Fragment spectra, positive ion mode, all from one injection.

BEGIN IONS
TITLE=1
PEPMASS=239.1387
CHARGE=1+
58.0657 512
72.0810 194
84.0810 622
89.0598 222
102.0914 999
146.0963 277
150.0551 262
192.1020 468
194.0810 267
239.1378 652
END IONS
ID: Composition C12H19N2O3+; not identified further. tR 0.6 min.

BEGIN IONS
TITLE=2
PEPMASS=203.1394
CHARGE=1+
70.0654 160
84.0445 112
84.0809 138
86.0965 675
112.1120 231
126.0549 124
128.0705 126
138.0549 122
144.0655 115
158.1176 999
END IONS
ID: Composition C9H19N2O3+; not identified further. tR 0.4 min.

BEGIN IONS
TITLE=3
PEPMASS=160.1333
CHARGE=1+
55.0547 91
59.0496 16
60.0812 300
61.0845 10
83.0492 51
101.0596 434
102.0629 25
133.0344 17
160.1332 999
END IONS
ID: Composition C8H18NO2+; not identified further. tR 0.3 min.

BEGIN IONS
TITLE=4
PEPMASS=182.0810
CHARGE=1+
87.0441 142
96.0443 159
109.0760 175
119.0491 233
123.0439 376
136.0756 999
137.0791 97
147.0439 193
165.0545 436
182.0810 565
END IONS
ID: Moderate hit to Tyrosine, NC(Cc1ccc(O)cc1)C(=O)O; C9H11NO3 as [M+H]+. The formula is firmer than the structure. tR 0.4 min.

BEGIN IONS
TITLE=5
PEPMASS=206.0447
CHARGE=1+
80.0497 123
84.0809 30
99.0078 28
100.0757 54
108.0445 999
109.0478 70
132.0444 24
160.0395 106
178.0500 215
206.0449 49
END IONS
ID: Composition C10H8NO4+; not identified further. tR 0.7 min.

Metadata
Source: Mus musculus
MS platform: Q Exactive
Preparation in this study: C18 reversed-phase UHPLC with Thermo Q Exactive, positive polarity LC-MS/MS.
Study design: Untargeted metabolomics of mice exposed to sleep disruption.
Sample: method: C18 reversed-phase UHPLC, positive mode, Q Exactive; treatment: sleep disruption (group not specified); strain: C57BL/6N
Project: ONR MouseStudy
